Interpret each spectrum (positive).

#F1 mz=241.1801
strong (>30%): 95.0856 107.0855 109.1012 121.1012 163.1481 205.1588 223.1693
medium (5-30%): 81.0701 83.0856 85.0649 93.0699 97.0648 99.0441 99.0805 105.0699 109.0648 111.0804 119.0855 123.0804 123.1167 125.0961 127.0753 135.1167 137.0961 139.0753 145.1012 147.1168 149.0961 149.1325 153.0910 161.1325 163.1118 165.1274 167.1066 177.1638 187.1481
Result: Level 3: related to the [M+H]+ ion of 7-methylidene-10-oxo-4-propan-2-ylundec-5-enoic acid, C=C(C=CC(CCC(=O)O)C(C)C)CCC(C)=O, with -C (-12.0000 Da). Ion C14H25O3+, neutral C14H24O3. The scaffold is a hypothesis. It comes off at 504 s.
Peak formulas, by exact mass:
m/z 223.1693 C14H23O2+ loss of H2O
m/z 205.1588 C14H21O+ loss of 2 H2O
m/z 187.1481 C14H19+ loss of 3 H2O
m/z 177.1638 C13H21+ loss of CH2O2 + H2O
m/z 167.1066 C10H15O2+ loss of C4H10O
m/z 165.1274 C11H17O+ loss of C3H8O2
m/z 163.1481 C12H19+ loss of C2H6O3
m/z 163.1118 C11H15O+ loss of C3H10O2
m/z 161.1325 C12H17+ loss of C2H8O3
m/z 153.0910 C9H13O2+ loss of C5H12O
m/z 149.1325 C11H17+ loss of C3H8O3
m/z 147.1168 C11H15+ loss of C3H10O3
m/z 145.1012 C11H13+ loss of C3H12O3
m/z 137.0961 C9H13O+ loss of C5H12O2
m/z 135.1167 C10H15+ loss of C4H10O3
m/z 127.0753 C7H11O2+ loss of C7H14O
m/z 125.0961 C8H13O+ loss of C6H12O2
m/z 123.1167 C9H15+ loss of C5H10O3
m/z 119.0855 C9H11+ loss of C5H14O3
m/z 111.0804 C7H11O+ loss of C7H14O2
m/z 109.1012 C8H13+ loss of C6H12O3
m/z 109.0648 C7H9O+ loss of C7H16O2
m/z 107.0855 C8H11+ loss of C6H14O3
m/z 105.0699 C8H9+ loss of C6H16O3
m/z 99.0805 C6H11O+ loss of C8H14O2
m/z 99.0441 C5H7O2+ loss of C9H18O
m/z 97.0648 C6H9O+ loss of C8H16O2
m/z 95.0856 C7H11+ loss of C7H14O3
m/z 93.0699 C7H9+ loss of C7H16O3
m/z 85.0649 C5H9O+ loss of C9H16O2
m/z 83.0856 C6H11+ loss of C8H14O3
m/z 81.0701 C6H9+ loss of C8H16O3

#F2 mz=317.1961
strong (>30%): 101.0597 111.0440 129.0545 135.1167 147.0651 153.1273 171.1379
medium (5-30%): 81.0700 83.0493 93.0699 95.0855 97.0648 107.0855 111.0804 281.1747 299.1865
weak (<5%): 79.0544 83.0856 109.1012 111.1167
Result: C16H29O6+; most likely C16H28O6 as [M+H]+. No structure assigned. (p = 0.97). It comes off at 512 s.
Peak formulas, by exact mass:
m/z 281.1747 C16H25O4+ loss of 2 H2O
m/z 171.1379 C10H19O2+ loss of C6H10O4
m/z 153.1273 C10H17O+ loss of C6H12O5
m/z 147.0651 C6H11O4+ loss of C10H18O2
m/z 135.1167 C10H15+ loss of C6H14O6
m/z 129.0545 C6H9O3+ loss of C10H20O3
m/z 111.0804 C7H11O+
m/z 111.0440 C6H7O2+
m/z 109.1012 C8H13+
m/z 107.0855 C8H11+
m/z 101.0597 C5H9O2+
m/z 97.0648 C6H9O+
m/z 95.0855 C7H11+
m/z 93.0699 C7H9+
m/z 83.0493 C5H7O+
m/z 81.0700 C6H9+

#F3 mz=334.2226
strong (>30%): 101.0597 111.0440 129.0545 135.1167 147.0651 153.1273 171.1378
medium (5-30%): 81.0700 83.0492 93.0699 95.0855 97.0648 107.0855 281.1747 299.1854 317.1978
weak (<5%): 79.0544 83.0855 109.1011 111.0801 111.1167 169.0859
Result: C16H32NO6+; most likely C16H28O6 as [M+NH4]+. No structure assigned. (p = 0.99). It comes off at 512 s.
Peak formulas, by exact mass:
m/z 299.1854 C16H27O5+ loss of H2O + NH3
m/z 281.1747 C16H25O4+ loss of 2 H2O + NH3
m/z 171.1378 C10H19O2+ loss of C6H13NO4
m/z 153.1273 C10H17O+ loss of C6H15NO5
m/z 147.0651 C6H11O4+ loss of C10H21NO2
m/z 135.1167 C10H15+ loss of C6H17NO6
m/z 129.0545 C6H9O3+
m/z 111.0440 C6H7O2+
m/z 109.1011 C8H13+
m/z 107.0855 C8H11+
m/z 101.0597 C5H9O2+
m/z 97.0648 C6H9O+
m/z 95.0855 C7H11+
m/z 93.0699 C7H9+
m/z 83.0492 C5H7O+
m/z 81.0700 C6H9+
Chance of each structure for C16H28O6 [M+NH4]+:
O=C(O)CCCCCCCCCOC(=O)CCCCC(=O)O (in silico): 0.17
not listed: 0.83

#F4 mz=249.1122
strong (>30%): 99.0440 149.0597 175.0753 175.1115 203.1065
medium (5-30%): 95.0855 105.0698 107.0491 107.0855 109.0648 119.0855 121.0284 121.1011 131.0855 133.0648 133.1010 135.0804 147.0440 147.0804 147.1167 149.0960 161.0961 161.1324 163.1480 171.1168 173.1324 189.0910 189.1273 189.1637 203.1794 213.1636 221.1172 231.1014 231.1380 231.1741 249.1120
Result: Composition C14H17O4+; not identified further. (p = 1.00). It comes off at 513 s.
Peak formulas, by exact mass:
m/z 249.1120 C14H17O4+ precursor
m/z 231.1014 C14H15O3+ loss of H2O
m/z 221.1172 C13H17O3+ loss of CO
m/z 203.1065 C13H15O2+ loss of CH2O2
m/z 189.0910 C12H13O2+ loss of C2H4O2
m/z 175.1115 C12H15O+ loss of C2H2O3
m/z 175.0753 C11H11O2+ loss of C3H6O2
m/z 171.1168 C13H15+ loss of CH2O4
m/z 161.1324 C12H17+ loss of C2O4
m/z 161.0961 C11H13O+ loss of C3H4O3
m/z 149.0960 C10H13O+ loss of C4H4O3
m/z 149.0597 C9H9O2+ loss of C5H8O2
m/z 147.1167 C11H15+ loss of C3H2O4
m/z 147.0804 C10H11O+ loss of C4H6O3
m/z 147.0440 C9H7O2+ loss of C5H10O2
m/z 135.0804 C9H11O+ loss of C5H6O3
m/z 133.0648 C9H9O+ loss of C5H8O3
m/z 131.0855 C10H11+ loss of C4H6O4
m/z 121.0284 C7H5O2+ loss of C7H12O2
m/z 119.0855 C9H11+ loss of C5H6O4
m/z 109.0648 C7H9O+ loss of C7H8O3
m/z 107.0855 C8H11+ loss of C6H6O4
m/z 107.0491 C7H7O+ loss of C7H10O3
m/z 105.0698 C8H9+ loss of C6H8O4
m/z 99.0440 C5H7O2+ loss of C9H10O2
m/z 95.0855 C7H11+ loss of C7H6O4

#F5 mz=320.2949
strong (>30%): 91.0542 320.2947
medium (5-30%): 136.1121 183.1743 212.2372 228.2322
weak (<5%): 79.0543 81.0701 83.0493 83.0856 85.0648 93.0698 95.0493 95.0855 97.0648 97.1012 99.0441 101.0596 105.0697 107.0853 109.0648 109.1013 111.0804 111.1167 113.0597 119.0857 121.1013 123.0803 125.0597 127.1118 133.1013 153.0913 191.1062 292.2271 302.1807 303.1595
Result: Composition C21H38NO+; not identified further. (p = 1.00). It comes off at 514 s.
Peak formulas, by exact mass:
m/z 320.2947 C21H38NO+ precursor
m/z 228.2322 C14H30NO+ loss of C7H8
m/z 212.2372 C14H30N+ loss of C7H8O
m/z 183.1743 C12H23O+ loss of C9H15N
m/z 136.1121 C9H14N+ loss of C12H24O
m/z 127.1118 C8H15O+ loss of C13H23N
m/z 111.1167 C8H15+
m/z 111.0804 C7H11O+
m/z 109.1013 C8H13+
m/z 97.1012 C7H13+
m/z 97.0648 C6H9O+
m/z 95.0855 C7H11+
m/z 91.0542 C7H7+
m/z 83.0856 C6H11+
m/z 81.0701 C6H9+

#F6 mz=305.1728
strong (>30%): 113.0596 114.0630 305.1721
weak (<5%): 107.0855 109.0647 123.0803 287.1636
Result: Composition C16H26NaO4+; not identified further. Another ion of the same compound would help confirm this. (p = 0.97). It comes off at 518 s.
Peak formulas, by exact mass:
m/z 305.1721 C16H26NaO4+ precursor
m/z 113.0596 C6H9O2+ loss of C10H17NaO2

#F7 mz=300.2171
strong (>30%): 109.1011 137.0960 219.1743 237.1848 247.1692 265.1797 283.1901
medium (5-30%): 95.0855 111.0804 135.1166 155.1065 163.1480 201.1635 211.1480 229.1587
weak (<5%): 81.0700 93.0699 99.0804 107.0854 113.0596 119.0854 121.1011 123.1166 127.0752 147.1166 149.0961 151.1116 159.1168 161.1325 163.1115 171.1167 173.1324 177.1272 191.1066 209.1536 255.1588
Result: C16H30NO4+; most likely C16H26O4 as [M+NH4]+. No structure assigned. (p = 0.99). It comes off at 520 s.
Peak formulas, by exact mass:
m/z 283.1901 C16H27O4+ loss of NH3
m/z 265.1797 C16H25O3+ loss of H2O + NH3
m/z 247.1692 C16H23O2+ loss of 2 H2O + NH3
m/z 237.1848 C15H25O2+ loss of CH5NO2
m/z 229.1587 C16H21O+ loss of H9NO3
m/z 219.1743 C15H23O+ loss of CH7NO3
m/z 211.1480 C16H19+ loss of H11NO4
m/z 201.1635 C15H21+ loss of CH9NO4
m/z 173.1324 C13H17+ loss of C3H13NO4
m/z 163.1480 C12H19+ loss of C4H11NO4
m/z 161.1325 C12H17+ loss of C4H13NO4
m/z 155.1065 C9H15O2+ loss of C7H15NO2
m/z 137.0960 C9H13O+ loss of C7H17NO3
m/z 135.1166 C10H15+ loss of C6H15NO4
m/z 127.0752 C7H11O2+ loss of C9H19NO2
m/z 111.0804 C7H11O+ loss of C9H19NO3
m/z 109.1011 C8H13+ loss of C8H17NO4
m/z 95.0855 C7H11+

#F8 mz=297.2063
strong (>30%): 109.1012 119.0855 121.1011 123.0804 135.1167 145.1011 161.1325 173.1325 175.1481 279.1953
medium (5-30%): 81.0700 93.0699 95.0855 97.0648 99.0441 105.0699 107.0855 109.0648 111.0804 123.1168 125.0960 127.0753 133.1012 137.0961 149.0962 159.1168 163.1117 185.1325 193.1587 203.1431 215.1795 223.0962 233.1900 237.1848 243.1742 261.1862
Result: Composition C17H29O4+; not identified further. (p = 0.97). It comes off at 523 s.
Peak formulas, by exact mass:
m/z 279.1953 C17H27O3+ loss of H2O
m/z 243.1742 C17H23O+ loss of 3 H2O
m/z 237.1848 C15H25O2+ loss of C2H4O2
m/z 233.1900 C16H25O+ loss of CH2O2 + H2O
m/z 215.1795 C16H23+ loss of CH6O4
m/z 203.1431 C14H19O+ loss of C3H10O3
m/z 193.1587 C13H21O+ loss of C4H8O3
m/z 185.1325 C14H17+ loss of C3H12O4
m/z 175.1481 C13H19+ loss of C4H10O4
m/z 163.1117 C11H15O+ loss of C6H14O3
m/z 161.1325 C12H17+ loss of C5H12O4
m/z 159.1168 C12H15+ loss of C5H14O4
m/z 149.0962 C10H13O+ loss of C7H16O3
m/z 145.1011 C11H13+ loss of C6H16O4
m/z 137.0961 C9H13O+ loss of C8H16O3
m/z 135.1167 C10H15+ loss of C7H14O4
m/z 127.0753 C7H11O2+ loss of C10H18O2
m/z 125.0960 C8H13O+ loss of C9H16O3
m/z 123.1168 C9H15+ loss of C8H14O4
m/z 119.0855 C9H11+ loss of C8H18O4
m/z 111.0804 C7H11O+ loss of C10H18O3
m/z 109.1012 C8H13+ loss of C9H16O4
m/z 109.0648 C7H9O+ loss of C10H20O3
m/z 107.0855 C8H11+ loss of C9H18O4
m/z 105.0699 C8H9+ loss of C9H20O4
m/z 99.0441 C5H7O2+ loss of C12H22O2
m/z 97.0648 C6H9O+
m/z 95.0855 C7H11+
m/z 93.0699 C7H9+
m/z 81.0700 C6H9+

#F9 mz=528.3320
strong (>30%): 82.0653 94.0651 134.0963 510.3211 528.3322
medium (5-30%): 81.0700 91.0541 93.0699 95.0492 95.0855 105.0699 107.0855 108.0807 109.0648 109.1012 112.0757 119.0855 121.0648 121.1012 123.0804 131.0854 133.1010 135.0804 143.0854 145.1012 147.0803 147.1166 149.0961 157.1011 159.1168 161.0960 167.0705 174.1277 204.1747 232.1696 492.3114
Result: Composition C31H46NO6+; not identified further. (p = 0.98). It comes off at 526 s.
Peak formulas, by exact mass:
m/z 528.3322 C31H46NO6+ precursor
m/z 510.3211 C31H44NO5+ loss of H2O
m/z 492.3114 C31H42NO4+ loss of 2 H2O
m/z 232.1696 C15H22NO+
m/z 204.1747 C14H22N+
m/z 174.1277 C12H16N+
m/z 167.0705 C9H11O3+
m/z 161.0960 C11H13O+
m/z 159.1168 C12H15+
m/z 157.1011 C12H13+
m/z 149.0961 C10H13O+
m/z 147.1166 C11H15+
m/z 147.0803 C10H11O+
m/z 145.1012 C11H13+
m/z 143.0854 C11H11+
m/z 135.0804 C9H11O+
m/z 134.0963 C9H12N+
m/z 131.0854 C10H11+
m/z 121.0648 C8H9O+
m/z 119.0855 C9H11+
m/z 112.0757 C6H10NO+
m/z 109.1012 C8H13+
m/z 109.0648 C7H9O+
m/z 108.0807 C7H10N+
m/z 107.0855 C8H11+
m/z 105.0699 C8H9+
m/z 95.0855 C7H11+
m/z 95.0492 C6H7O+
m/z 94.0651 C6H8N+
m/z 93.0699 C7H9+
m/z 91.0541 C7H7+
m/z 82.0653 C5H8N+
m/z 81.0700 C6H9+

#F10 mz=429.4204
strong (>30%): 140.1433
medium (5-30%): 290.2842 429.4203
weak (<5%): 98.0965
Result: C29H53N2+; most likely C29H52N2 as [M+H]+. No structure assigned. (p = 0.97). It comes off at 526 s.
Peak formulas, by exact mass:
m/z 429.4203 C29H53N2+ precursor
m/z 290.2842 C20H36N+ loss of C9H17N
m/z 140.1433 C9H18N+
Chance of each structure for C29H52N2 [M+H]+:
CC(C)=CCNCCCCN(CC=C(C)C)CC1C(C)=CCC2C(C)(C)CCCC12C: 0.43
not listed: 0.57

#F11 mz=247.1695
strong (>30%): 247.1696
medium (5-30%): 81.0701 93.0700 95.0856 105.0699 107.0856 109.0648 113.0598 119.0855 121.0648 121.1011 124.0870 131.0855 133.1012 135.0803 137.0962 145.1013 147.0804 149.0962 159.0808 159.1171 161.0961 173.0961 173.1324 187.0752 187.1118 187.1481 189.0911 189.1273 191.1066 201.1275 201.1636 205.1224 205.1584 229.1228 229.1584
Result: Composition C16H23O2+; not identified further. (p = 0.99). It comes off at 532 s.
Peak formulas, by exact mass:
m/z 247.1696 C16H23O2+ precursor
m/z 229.1584 C16H21O+ loss of H2O
m/z 205.1584 C14H21O+ loss of C2H2O
m/z 205.1224 C13H17O2+ loss of C3H6
m/z 201.1636 C15H21+ loss of CH2O2
m/z 201.1275 C14H17O+ loss of C2H6O
m/z 191.1066 C12H15O2+ loss of C4H8
m/z 189.1273 C13H17O+ loss of C3H6O
m/z 189.0911 C12H13O2+ loss of C4H10
m/z 187.1481 C14H19+ loss of C2H4O2
m/z 187.1118 C13H15O+ loss of C3H8O
m/z 173.1324 C13H17+ loss of C3H6O2
m/z 173.0961 C12H13O+ loss of C4H10O
m/z 161.0961 C11H13O+ loss of C5H10O
m/z 159.1171 C12H15+ loss of C4H8O2
m/z 159.0808 C11H11O+ loss of C5H12O
m/z 149.0962 C10H13O+ loss of C6H10O
m/z 147.0804 C10H11O+ loss of C6H12O
m/z 145.1013 C11H13+ loss of C5H10O2
m/z 137.0962 C9H13O+ loss of C7H10O
m/z 135.0803 C9H11O+ loss of C7H12O
m/z 131.0855 C10H11+ loss of C6H12O2
m/z 121.0648 C8H9O+ loss of C8H14O
m/z 119.0855 C9H11+ loss of C7H12O2
m/z 113.0598 C6H9O2+ loss of C10H14
m/z 109.0648 C7H9O+ loss of C9H14O
m/z 107.0856 C8H11+ loss of C8H12O2
m/z 105.0699 C8H9+ loss of C8H14O2
m/z 95.0856 C7H11+ loss of C9H12O2
m/z 93.0700 C7H9+ loss of C9H14O2
m/z 81.0701 C6H9+ loss of C10H14O2

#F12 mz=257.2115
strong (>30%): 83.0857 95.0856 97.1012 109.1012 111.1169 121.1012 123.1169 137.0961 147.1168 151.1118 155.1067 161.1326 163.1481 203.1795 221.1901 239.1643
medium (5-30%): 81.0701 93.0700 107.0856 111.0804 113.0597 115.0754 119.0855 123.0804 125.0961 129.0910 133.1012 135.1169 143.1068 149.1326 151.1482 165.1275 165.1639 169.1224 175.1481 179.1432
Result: Composition C15H29O3+; not identified further. (p = 1.00). It comes off at 536 s.
Peak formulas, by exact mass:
m/z 221.1901 C15H25O+ loss of 2 H2O
m/z 203.1795 C15H23+ loss of 3 H2O
m/z 179.1432 C12H19O+ loss of C3H10O2
m/z 175.1481 C13H19+ loss of C2H10O3
m/z 169.1224 C10H17O2+ loss of C5H12O
m/z 165.1639 C12H21+ loss of C3H8O3
m/z 163.1481 C12H19+ loss of C3H10O3
m/z 161.1326 C12H17+ loss of C3H12O3
m/z 155.1067 C9H15O2+ loss of C6H14O
m/z 151.1482 C11H19+ loss of C4H10O3
m/z 143.1068 C8H15O2+ loss of C7H14O
m/z 137.0961 C9H13O+ loss of C6H16O2
m/z 135.1169 C10H15+ loss of C5H14O3
m/z 129.0910 C7H13O2+ loss of C8H16O
m/z 125.0961 C8H13O+ loss of C7H16O2
m/z 123.1169 C9H15+ loss of C6H14O3
m/z 119.0855 C9H11+ loss of C6H18O3
m/z 115.0754 C6H11O2+ loss of C9H18O
m/z 113.0597 C6H9O2+ loss of C9H20O
m/z 111.1169 C8H15+ loss of C7H14O3
m/z 111.0804 C7H11O+ loss of C8H18O2
m/z 109.1012 C8H13+ loss of C7H16O3
m/z 107.0856 C8H11+ loss of C7H18O3
m/z 97.1012 C7H13+ loss of C8H16O3
m/z 95.0856 C7H11+ loss of C8H18O3
m/z 93.0700 C7H9+ loss of C8H20O3
m/z 83.0857 C6H11+ loss of C9H18O3
m/z 81.0701 C6H9+ loss of C9H20O3

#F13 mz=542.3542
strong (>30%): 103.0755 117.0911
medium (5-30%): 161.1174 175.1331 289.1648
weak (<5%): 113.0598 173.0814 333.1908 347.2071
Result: C25H52NO11+; most likely C25H48O11 as [M+NH4]+. No structure assigned. (p = 0.96). It comes off at 540 s.
Peak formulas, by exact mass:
m/z 289.1648 C14H25O6+
m/z 175.1331 C9H19O3+
m/z 161.1174 C8H17O3+
m/z 117.0911 C6H13O2+
m/z 103.0755 C5H11O2+

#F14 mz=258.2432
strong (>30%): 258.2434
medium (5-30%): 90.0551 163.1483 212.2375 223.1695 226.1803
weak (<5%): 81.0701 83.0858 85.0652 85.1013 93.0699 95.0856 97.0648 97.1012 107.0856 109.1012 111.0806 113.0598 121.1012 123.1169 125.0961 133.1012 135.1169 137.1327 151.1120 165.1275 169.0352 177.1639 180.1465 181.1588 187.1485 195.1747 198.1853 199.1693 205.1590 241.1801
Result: C15H32NO2+; most likely C15H31NO2 as [M+H]+. No structure assigned. (p = 0.99). It comes off at 541 s.
Peak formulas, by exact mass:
m/z 258.2434 C15H32NO2+ precursor
m/z 212.2375 C14H30N+ loss of CH2O2
m/z 199.1693 C12H23O2+ loss of C3H9N
m/z 198.1853 C12H24NO+ loss of C3H8O
m/z 195.1747 C13H23O+ loss of C2H9NO
m/z 181.1588 C12H21O+ loss of C3H11NO
m/z 177.1639 C13H21+ loss of C2H11NO2
m/z 163.1483 C12H19+ loss of C3H13NO2
m/z 137.1327 C10H17+ loss of C5H15NO2
m/z 135.1169 C10H15+ loss of C5H17NO2
m/z 125.0961 C8H13O+ loss of C7H19NO
m/z 123.1169 C9H15+ loss of C6H17NO2
m/z 113.0598 C6H9O2+ loss of C9H23N
m/z 111.0806 C7H11O+ loss of C8H21NO
m/z 109.1012 C8H13+ loss of C7H19NO2
m/z 107.0856 C8H11+ loss of C7H21NO2
m/z 97.1012 C7H13+ loss of C8H19NO2
m/z 97.0648 C6H9O+ loss of C9H23NO
m/z 95.0856 C7H11+ loss of C8H21NO2
m/z 93.0699 C7H9+ loss of C8H23NO2
m/z 90.0551 C3H8NO2+ loss of C12H24
m/z 85.1013 C6H13+ loss of C9H19NO2
m/z 85.0652 C5H9O+ loss of C10H23NO
m/z 83.0858 C6H11+ loss of C9H21NO2
m/z 81.0701 C6H9+ loss of C9H23NO2

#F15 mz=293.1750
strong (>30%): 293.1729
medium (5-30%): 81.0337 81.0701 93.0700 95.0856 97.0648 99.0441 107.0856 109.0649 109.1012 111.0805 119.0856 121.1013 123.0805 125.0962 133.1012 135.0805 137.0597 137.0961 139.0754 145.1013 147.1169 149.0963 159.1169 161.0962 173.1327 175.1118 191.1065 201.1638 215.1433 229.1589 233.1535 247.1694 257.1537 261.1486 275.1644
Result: Unknown. It comes off at 544 s.

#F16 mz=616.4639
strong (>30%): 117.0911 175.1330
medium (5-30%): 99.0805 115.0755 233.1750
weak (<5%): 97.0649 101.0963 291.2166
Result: [M+NH4]+ of C30H62O11: PPG (10), CC(O)COC(C)COC(C)COC(C)COC(C)COC(C)COC(C)COC(C)COC(C)COC(C)CO, or an isomer much like it. (p = 0.95). It comes off at 545 s.
Peak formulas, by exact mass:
m/z 233.1750 C12H25O4+
m/z 175.1330 C9H19O3+
m/z 117.0911 C6H13O2+
m/z 115.0755 C6H11O2+
m/z 101.0963 C6H13O+
m/z 99.0805 C6H11O+
Chance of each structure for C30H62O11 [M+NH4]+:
PPG (10), CC(O)COC(C)COC(C)COC(C)COC(C)COC(C)COC(C)COC(C)COC(C)COC(C)CO: 0.48
CC(O)COC(C)COC(C)COC(C)COC(C)COCC(C)OCC(C)OCC(C)OCC(C)OCC(C)O: 0.10
not listed: 0.42

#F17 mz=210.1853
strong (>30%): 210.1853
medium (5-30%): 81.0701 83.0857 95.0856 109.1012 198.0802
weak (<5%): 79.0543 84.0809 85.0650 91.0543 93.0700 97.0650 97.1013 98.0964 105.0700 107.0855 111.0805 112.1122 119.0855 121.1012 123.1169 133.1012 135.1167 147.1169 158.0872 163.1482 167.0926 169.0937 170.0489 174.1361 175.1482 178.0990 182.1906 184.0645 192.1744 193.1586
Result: Composition C13H24NO+; not identified further. (p = 1.00). It comes off at 548 s.
Peak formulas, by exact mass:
m/z 210.1853 C13H24NO+ precursor
m/z 193.1586 C13H21O+ loss of NH3
m/z 192.1744 C13H22N+ loss of H2O
m/z 182.1906 C12H24N+ loss of CO
m/z 175.1482 C13H19+ loss of H2O + NH3
m/z 163.1482 C12H19+ loss of CH5NO
m/z 147.1169 C11H15+ loss of C2H9NO
m/z 135.1167 C10H15+ loss of C3H9NO
m/z 123.1169 C9H15+ loss of C4H9NO
m/z 112.1122 C7H14N+ loss of C6H10O
m/z 111.0805 C7H11O+ loss of C6H13N
m/z 109.1012 C8H13+ loss of C5H11NO
m/z 107.0855 C8H11+ loss of C5H13NO
m/z 105.0700 C8H9+ loss of C5H15NO
m/z 98.0964 C6H12N+ loss of C7H12O
m/z 97.1013 C7H13+ loss of C6H11NO
m/z 97.0650 C6H9O+ loss of C7H15N
m/z 95.0856 C7H11+ loss of C6H13NO
m/z 93.0700 C7H9+ loss of C6H15NO
m/z 91.0543 C7H7+ loss of C6H17NO
m/z 85.0650 C5H9O+ loss of C8H15N
m/z 84.0809 C5H10N+ loss of C8H14O
m/z 83.0857 C6H11+ loss of C7H13NO
m/z 81.0701 C6H9+ loss of C7H15NO
m/z 79.0543 C6H7+ loss of C7H17NO

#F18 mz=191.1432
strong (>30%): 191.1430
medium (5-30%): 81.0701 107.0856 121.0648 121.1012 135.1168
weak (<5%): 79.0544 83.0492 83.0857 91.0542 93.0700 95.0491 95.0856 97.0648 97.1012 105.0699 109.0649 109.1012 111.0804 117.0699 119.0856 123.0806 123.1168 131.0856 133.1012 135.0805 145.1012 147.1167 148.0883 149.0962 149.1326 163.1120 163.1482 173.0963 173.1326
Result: Composition C13H19O+; not identified further. (p = 1.00). It comes off at 555 s.
Peak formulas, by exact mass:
m/z 191.1430 C13H19O+ precursor
m/z 173.1326 C13H17+ loss of H2O
m/z 163.1482 C12H19+ loss of CO
m/z 163.1120 C11H15O+ loss of C2H4
m/z 149.1326 C11H17+ loss of C2H2O
m/z 149.0962 C10H13O+ loss of C3H6
m/z 148.0883 C10H12O+•
m/z 147.1167 C11H15+ loss of C2H4O
m/z 145.1012 C11H13+ loss of C2H6O
m/z 135.1168 C10H15+ loss of C3H4O
m/z 135.0805 C9H11O+ loss of C4H8
m/z 131.0856 C10H11+ loss of C3H8O
m/z 123.1168 C9H15+ loss of C4H4O
m/z 121.0648 C8H9O+ loss of C5H10
m/z 119.0856 C9H11+ loss of C4H8O
m/z 117.0699 C9H9+ loss of C4H10O
m/z 111.0804 C7H11O+ loss of C6H8
m/z 109.1012 C8H13+ loss of C5H6O
m/z 109.0649 C7H9O+ loss of C6H10
m/z 107.0856 C8H11+ loss of C5H8O
m/z 105.0699 C8H9+ loss of C5H10O
m/z 97.1012 C7H13+ loss of C6H6O
m/z 97.0648 C6H9O+ loss of C7H10
m/z 95.0856 C7H11+ loss of C6H8O
m/z 95.0491 C6H7O+ loss of C7H12
m/z 93.0700 C7H9+ loss of C6H10O
m/z 91.0542 C7H7+ loss of C6H12O
m/z 83.0857 C6H11+ loss of C7H8O
m/z 83.0492 C5H7O+ loss of C8H12
m/z 81.0701 C6H9+ loss of C7H10O
m/z 79.0544 C6H7+ loss of C7H12O
Chance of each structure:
4-[(E)-but-2-enylidene]-3,5,5-trimethylcyclohex-2-en-1-one, CC=CC=C1C(C)=CC(=O)CC1(C)C as [M+H]+: 0.06
4-Oxo-.beta.-isodamascol, C=C(C)C(O)C1=C(C)C(=O)CCC1(C)C as [M+H-H2O]+: 0.04
CC12C=CC(=O)CC1C(C)(C)C(O)CC2 as [M+H-H2O]+: 0.03
not listed: 0.87

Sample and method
Source given for the study: environmental samples
Instrument: Q Exactive
Preparation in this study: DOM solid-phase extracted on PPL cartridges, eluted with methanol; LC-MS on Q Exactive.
Extract: PPL solid-phase extraction, methanol
Setting: water depth 18 m
Material: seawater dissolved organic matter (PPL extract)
Study: DOM - Patagonia Fjord
